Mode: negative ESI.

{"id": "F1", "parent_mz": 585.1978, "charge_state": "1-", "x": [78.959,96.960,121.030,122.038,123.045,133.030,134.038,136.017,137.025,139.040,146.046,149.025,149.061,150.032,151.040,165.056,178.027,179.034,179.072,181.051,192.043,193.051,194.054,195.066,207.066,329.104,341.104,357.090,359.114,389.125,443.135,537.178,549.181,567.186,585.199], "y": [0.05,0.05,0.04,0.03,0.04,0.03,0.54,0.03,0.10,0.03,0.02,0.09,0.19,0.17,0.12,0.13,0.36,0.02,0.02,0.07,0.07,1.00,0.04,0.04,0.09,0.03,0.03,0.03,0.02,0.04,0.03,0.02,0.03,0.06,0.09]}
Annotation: Ion C30H33O12-, likely [M-H]- of C30H34O12; structure open. Confidence 0.97. CE 27.5.
Assigned peaks: m/z 585.199 precursor | m/z 207.066 C11H11O4- | m/z 193.051 C10H9O4- | m/z 181.051 C9H9O4- | m/z 178.027 C9H6O4-• | m/z 165.056 C9H9O3- | m/z 151.040 C8H7O3- | m/z 150.032 C8H6O3-• | m/z 149.061 C9H9O2- | m/z 149.025 C8H5O3- | m/z 137.025 C7H5O3- | m/z 134.038 C8H6O2-•
Candidates for C30H34O12 [M-H]-, with the chance of each: 0.16 COc1cc(C(O)C(CO)Oc2ccc(C(O)C(CO)Oc3ccc(C=CC(=O)O)cc3OC)cc2OC)ccc1O (in silico) | 0.03 COc1cc(C=CC(=O)OCC(O)C(O)c2ccc(OC(CO)C(O)c3ccc(O)c(OC)c3)c(OC)c2)ccc1O (in silico) | 0.81 other

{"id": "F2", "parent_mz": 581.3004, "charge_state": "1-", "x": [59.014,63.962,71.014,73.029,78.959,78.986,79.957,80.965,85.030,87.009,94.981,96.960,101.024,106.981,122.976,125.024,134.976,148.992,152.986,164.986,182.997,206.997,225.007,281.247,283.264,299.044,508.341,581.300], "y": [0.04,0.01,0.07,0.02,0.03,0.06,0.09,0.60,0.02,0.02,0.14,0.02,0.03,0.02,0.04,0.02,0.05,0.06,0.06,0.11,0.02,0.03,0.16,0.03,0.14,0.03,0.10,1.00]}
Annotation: Ion C27H49O11S-, likely [M-H]- of C27H50O11S; structure open. Class: Glycerolipids. Confidence 0.98. CE 27.5.
Assigned peaks: m/z 581.300 precursor | m/z 299.044 C9H15O9S- | m/z 283.264 C18H35O2- | m/z 225.007 C6H9O7S- | m/z 206.997 C6H7O6S- | m/z 164.986 C4H5O5S- | m/z 152.986 C3H5O5S- | m/z 148.992 C4H5O4S- | m/z 134.976 C3H3O4S- | m/z 122.976 C2H3O4S- | m/z 101.024 C4H5O3- | m/z 94.981 CH3O3S- | m/z 80.965 HO3S- | m/z 78.986 CH3O2S- | m/z 71.014 C3H3O2- | m/z 59.014 C2H3O2-

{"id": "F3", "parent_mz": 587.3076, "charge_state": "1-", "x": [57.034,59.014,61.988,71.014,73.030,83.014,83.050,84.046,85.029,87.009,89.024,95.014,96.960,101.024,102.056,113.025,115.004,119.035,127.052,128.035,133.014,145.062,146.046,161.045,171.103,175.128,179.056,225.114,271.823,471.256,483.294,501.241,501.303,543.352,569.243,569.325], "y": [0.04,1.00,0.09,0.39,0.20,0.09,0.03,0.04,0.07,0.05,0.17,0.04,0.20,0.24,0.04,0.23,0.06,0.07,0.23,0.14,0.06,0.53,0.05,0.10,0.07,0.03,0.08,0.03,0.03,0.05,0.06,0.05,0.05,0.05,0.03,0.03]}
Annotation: Ion C29H47O12-, likely [M-H]- of C29H48O12; structure open. Class: Prenol lipids. Confidence 0.92. CE 27.5.
Assigned peaks: m/z 179.056 C6H11O6- | m/z 171.103 C9H15O3- | m/z 161.045 C6H9O5- | m/z 133.014 C4H5O5- | m/z 119.035 C4H7O4- | m/z 115.004 C4H3O4- | m/z 113.025 C5H5O3- | m/z 101.024 C4H5O3- | m/z 89.024 C3H5O3- | m/z 87.009 C3H3O3- | m/z 85.029 C4H5O2- | m/z 83.014 C4H3O2- | m/z 73.030 C3H5O2- | m/z 71.014 C3H3O2- | m/z 59.014 C2H3O2-

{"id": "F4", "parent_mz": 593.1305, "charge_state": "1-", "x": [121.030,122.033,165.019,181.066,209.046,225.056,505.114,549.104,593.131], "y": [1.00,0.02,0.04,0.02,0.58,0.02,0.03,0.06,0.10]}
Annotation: Ion C30H25O13-, likely [M-H]- of C30H26O13; structure open. Confidence 0.93. CE 27.5.
Assigned peaks: m/z 593.131 precursor | m/z 549.104 C28H21O12- loss of C2H4O | m/z 209.046 C10H9O5- | m/z 165.019 C8H5O4- | m/z 121.030 C7H5O2-
Candidates for C30H26O13 [M-H]-, with the chance of each: 0.29 O=C(O)c1ccc(C(=O)OCCOC(=O)c2ccc(C(=O)OCCOC(=O)c3ccc(C(=O)OCCO)cc3)cc2)cc1 | 0.71 other

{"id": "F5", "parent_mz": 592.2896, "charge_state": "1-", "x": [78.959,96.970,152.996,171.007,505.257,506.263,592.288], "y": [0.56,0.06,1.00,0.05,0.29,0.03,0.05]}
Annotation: Ion C27H47NO11P-, likely [M-H]- of C27H48NO11P; structure open. Class: Glycerophospholipids. Confidence 0.93. CE 27.5.
Assigned peaks: m/z 592.288 precursor | m/z 505.257 C24H42O9P- loss of C3H5NO2 | m/z 171.007 C3H8O6P- | m/z 152.996 C3H6O5P- | m/z 96.970 H2O4P- | m/z 78.959 O3P-

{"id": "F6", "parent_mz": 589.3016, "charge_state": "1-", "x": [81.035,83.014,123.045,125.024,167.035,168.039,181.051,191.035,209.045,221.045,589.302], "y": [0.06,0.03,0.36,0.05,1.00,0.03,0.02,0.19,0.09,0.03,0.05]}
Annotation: Ion C32H45O10-, likely [M-H]- of C32H46O10; structure open. Confidence 0.92. CE 27.5.
Assigned peaks: m/z 589.302 precursor | m/z 209.045 C10H9O5- | m/z 191.035 C10H7O4- | m/z 167.035 C8H7O4- | m/z 125.024 C6H5O3- | m/z 123.045 C7H7O2- | m/z 81.035 C5H5O-

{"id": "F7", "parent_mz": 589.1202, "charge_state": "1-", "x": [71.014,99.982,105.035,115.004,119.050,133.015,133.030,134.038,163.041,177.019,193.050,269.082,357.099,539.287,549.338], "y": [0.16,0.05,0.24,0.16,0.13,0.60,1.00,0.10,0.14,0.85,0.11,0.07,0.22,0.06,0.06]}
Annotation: Level 4: C27H26O15 | [M-H]-. CE 27.5.
Assigned peaks: m/z 357.099 C19H17O7- | m/z 269.082 C16H13O4- | m/z 177.019 C9H5O4- | m/z 163.041 C9H7O3- | m/z 134.038 C8H6O2-• | m/z 133.030 C8H5O2- | m/z 133.015 C4H5O5- | m/z 119.050 C8H7O- | m/z 115.004 C4H3O4- | m/z 105.035 C7H5O- | m/z 71.014 C3H3O2-

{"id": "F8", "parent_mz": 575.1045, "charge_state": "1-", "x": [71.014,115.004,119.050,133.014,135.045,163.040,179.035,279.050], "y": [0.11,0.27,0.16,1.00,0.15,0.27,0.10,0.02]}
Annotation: Ion C26H23O15-, likely [M-H]- of C26H24O15; structure open. Confidence 0.91. CE 27.5.
Assigned peaks: m/z 179.035 C9H7O4- | m/z 163.040 C9H7O3- | m/z 135.045 C8H7O2- | m/z 133.014 C4H5O5- | m/z 119.050 C8H7O- | m/z 115.004 C4H3O4- | m/z 71.014 C3H3O2-

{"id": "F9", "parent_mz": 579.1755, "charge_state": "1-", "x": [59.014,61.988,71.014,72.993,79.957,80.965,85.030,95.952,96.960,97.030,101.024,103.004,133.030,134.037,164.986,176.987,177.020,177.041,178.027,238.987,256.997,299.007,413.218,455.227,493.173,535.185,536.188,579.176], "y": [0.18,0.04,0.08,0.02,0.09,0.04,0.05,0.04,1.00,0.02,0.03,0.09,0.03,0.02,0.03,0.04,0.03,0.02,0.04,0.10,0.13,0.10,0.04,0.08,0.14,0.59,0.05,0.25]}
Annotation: Ion C24H35O14S-, likely [M-H]- of C24H36O14S; structure open. Class: Prenol lipids. Confidence 0.97. CE 27.5.
Assigned peaks: m/z 579.176 precursor | m/z 535.185 C23H35O12S- loss of CO2 | m/z 493.173 C24H29O11- loss of H6O3S | m/z 256.997 C6H9O9S- | m/z 238.987 C6H7O8S- | m/z 176.987 C5H5O5S- | m/z 103.004 C3H3O4- | m/z 96.960 HO4S- | m/z 85.030 C4H5O2- | m/z 71.014 C3H3O2- | m/z 59.014 C2H3O2-

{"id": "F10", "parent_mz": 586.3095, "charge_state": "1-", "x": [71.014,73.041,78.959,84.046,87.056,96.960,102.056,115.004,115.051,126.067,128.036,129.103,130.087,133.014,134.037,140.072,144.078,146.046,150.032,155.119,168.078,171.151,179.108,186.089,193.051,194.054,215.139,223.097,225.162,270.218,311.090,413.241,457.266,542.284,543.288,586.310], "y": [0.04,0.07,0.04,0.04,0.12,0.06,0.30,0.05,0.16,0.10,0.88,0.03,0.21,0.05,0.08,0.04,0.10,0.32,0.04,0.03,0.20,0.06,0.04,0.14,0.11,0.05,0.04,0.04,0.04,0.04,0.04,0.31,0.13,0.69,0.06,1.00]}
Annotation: Ion C26H44N5O10-, likely [M-H]- of C26H45N5O10; structure open. Class: Carboxylic acids and derivatives. Confidence 0.97. CE 27.5.
Assigned peaks: m/z 586.310 precursor | m/z 542.284 C24H40N5O9- loss of C2H4O | m/z 223.097 C12H15O4- | m/z 193.051 C10H9O4- | m/z 186.089 C7H12N3O3- | m/z 179.108 C11H15O2- | m/z 171.151 C9H19N2O- | m/z 168.078 C7H10N3O2- | m/z 150.032 C6H4N3O2- | m/z 146.046 C5H8NO4- | m/z 144.078 C5H10N3O2- | m/z 140.072 C7H10NO2- | m/z 133.014 C4H5O5- | m/z 130.087 C6H12NO2- | m/z 128.036 C5H6NO3- | m/z 126.067 C5H8N3O- | m/z 115.051 C4H7N2O2- | m/z 115.004 C4H3O4- | m/z 102.056 C4H8NO2- | m/z 87.056 C3H7N2O- | m/z 84.046 C4H6NO- | m/z 73.041 C2H5N2O-

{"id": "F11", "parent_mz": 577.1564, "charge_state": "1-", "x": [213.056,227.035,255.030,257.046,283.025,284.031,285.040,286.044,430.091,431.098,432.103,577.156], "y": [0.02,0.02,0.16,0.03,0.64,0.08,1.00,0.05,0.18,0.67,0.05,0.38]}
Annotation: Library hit: Kaempferitrin; C27H30O14; [M-H]-; CC1OC(Oc2cc(O)c3c(=O)c(OC4OC(C)C(O)C(O)C4O)c(-c4ccc(O)cc4)oc3c2)C(O)C(O)C1O. A positional isomer or stereoisomer could give the same spectrum. Compound class: Phenylpropanoids and polyketides > Flavonoids. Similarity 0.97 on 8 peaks. CE 27.5.
Assigned peaks: m/z 577.156 precursor | m/z 431.098 C21H19O10- loss of C6H10O4 | m/z 430.091 C21H18O10-• | m/z 285.040 C15H9O6-

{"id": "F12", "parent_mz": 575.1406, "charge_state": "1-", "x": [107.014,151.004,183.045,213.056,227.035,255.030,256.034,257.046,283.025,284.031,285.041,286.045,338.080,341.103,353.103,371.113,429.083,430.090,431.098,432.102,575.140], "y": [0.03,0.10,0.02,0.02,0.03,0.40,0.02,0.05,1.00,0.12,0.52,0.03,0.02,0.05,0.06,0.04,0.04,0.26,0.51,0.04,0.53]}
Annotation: Ion C27H27O14-, likely [M-H]- of C27H28O14; structure open. Class: Flavonoids. Confidence 0.97. CE 27.5.
Assigned peaks: m/z 575.140 precursor | m/z 371.113 C20H19O7- | m/z 353.103 C20H17O6- | m/z 341.103 C19H17O6- | m/z 285.041 C15H9O6- | m/z 257.046 C14H9O5-

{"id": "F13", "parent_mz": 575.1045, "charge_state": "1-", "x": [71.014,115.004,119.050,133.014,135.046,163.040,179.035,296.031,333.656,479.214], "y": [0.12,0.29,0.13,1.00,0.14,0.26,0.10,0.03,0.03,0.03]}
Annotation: Ion C26H23O15-, likely [M-H]- of C26H24O15; structure open. Confidence 0.91. CE 27.5.
Assigned peaks: m/z 179.035 C9H7O4- | m/z 163.040 C9H7O3- | m/z 135.046 C8H7O2- | m/z 133.014 C4H5O5- | m/z 119.050 C8H7O- | m/z 115.004 C4H3O4- | m/z 71.014 C3H3O2-

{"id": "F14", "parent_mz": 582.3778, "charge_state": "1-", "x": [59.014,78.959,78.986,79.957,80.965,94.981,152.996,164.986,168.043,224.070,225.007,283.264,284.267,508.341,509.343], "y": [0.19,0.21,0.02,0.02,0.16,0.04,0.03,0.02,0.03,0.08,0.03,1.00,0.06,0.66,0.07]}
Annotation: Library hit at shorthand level: LPC 18:0 | C26H54NO7P | [M+CH3COO]-. Branching and the place of the chain on the backbone are not determined. Class: lysophosphatidylcholine. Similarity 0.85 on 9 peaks. CE 27.5.
Assigned peaks: m/z 508.341 C25H51NO7P- loss of C3H6O2 | m/z 283.264 C18H35O2- | m/z 224.070 C7H15NO5P- | m/z 168.043 C4H11NO4P- | m/z 152.996 C3H6O5P- | m/z 78.959 O3P-

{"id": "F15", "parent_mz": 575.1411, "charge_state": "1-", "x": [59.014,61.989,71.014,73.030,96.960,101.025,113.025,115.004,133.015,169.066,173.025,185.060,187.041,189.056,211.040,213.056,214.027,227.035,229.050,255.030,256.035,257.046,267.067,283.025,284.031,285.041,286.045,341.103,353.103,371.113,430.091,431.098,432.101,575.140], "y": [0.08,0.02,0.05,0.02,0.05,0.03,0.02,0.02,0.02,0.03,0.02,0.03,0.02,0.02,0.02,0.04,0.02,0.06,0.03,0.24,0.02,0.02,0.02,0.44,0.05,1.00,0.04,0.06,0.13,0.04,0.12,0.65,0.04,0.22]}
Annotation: Ion C27H27O14-, likely [M-H]- of C27H28O14; structure open. Class: Flavonoids. Confidence 0.91. CE 27.5.
Assigned peaks: m/z 575.140 precursor | m/z 431.098 C21H19O10- loss of C6H8O4 | m/z 430.091 C21H18O10-• | m/z 353.103 C20H17O6- | m/z 341.103 C19H17O6- | m/z 285.041 C15H9O6- | m/z 227.035 C13H7O4- | m/z 71.014 C3H3O2- | m/z 59.014 C2H3O2-

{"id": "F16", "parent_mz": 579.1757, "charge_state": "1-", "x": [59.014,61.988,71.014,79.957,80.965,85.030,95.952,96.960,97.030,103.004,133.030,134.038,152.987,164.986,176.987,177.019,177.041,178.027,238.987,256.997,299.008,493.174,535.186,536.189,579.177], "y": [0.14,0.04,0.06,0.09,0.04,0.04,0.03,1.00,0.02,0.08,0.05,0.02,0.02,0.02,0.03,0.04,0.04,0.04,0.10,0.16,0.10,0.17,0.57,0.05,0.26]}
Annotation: Ion C24H35O14S-, likely [M-H]- of C24H36O14S; structure open. Class: Prenol lipids. Confidence 0.97. CE 27.5.
Assigned peaks: m/z 579.177 precursor | m/z 535.186 C23H35O12S- loss of CO2 | m/z 256.997 C6H9O9S- | m/z 238.987 C6H7O8S- | m/z 177.019 C9H5O4- | m/z 133.030 C8H5O2- | m/z 103.004 C3H3O4- | m/z 96.960 HO4S- | m/z 80.965 HO3S- | m/z 71.014 C3H3O2- | m/z 59.014 C2H3O2-

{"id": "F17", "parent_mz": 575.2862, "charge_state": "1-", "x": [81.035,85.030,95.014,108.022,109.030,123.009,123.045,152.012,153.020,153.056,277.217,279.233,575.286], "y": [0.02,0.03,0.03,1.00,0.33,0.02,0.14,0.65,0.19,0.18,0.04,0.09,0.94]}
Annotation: Tentative composition C31H43O10-. Confidence 0.87. CE 27.5.
Assigned peaks: m/z 575.286 precursor | m/z 279.233 C18H31O2- | m/z 153.056 C8H9O3- | m/z 153.020 C7H5O4- | m/z 152.012 C7H4O4-• | m/z 123.045 C7H7O2- | m/z 109.030 C6H5O2- | m/z 108.022 C6H4O2-•

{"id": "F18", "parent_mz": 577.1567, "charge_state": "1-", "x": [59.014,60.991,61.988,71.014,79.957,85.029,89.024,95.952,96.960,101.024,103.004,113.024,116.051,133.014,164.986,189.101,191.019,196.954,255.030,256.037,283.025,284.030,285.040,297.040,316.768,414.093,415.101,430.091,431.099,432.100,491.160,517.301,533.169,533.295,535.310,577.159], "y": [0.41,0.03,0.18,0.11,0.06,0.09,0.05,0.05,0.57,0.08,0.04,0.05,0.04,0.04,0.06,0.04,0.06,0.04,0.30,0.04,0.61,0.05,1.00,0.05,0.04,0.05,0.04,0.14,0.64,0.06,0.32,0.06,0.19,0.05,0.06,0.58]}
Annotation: The ion is C27H29O14-. Confidence 1.00. CE 27.5.
Assigned peaks: m/z 577.159 precursor | m/z 533.169 C26H29O12- loss of CO2 | m/z 431.099 C21H19O10- loss of C6H10O4 | m/z 430.091 C21H18O10-• | m/z 285.040 C15H9O6- | m/z 133.014 C4H5O5- | m/z 113.024 C5H5O3- | m/z 101.024 C4H5O3- | m/z 89.024 C3H5O3- | m/z 85.029 C4H5O2- | m/z 71.014 C3H3O2- | m/z 59.014 C2H3O2-

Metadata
Species named by the depositors: Raphanus sativus
MS platform: Q Exactive
Study: Reference metabolome of Raphanus sativus, several tissues, redundant spectra removed
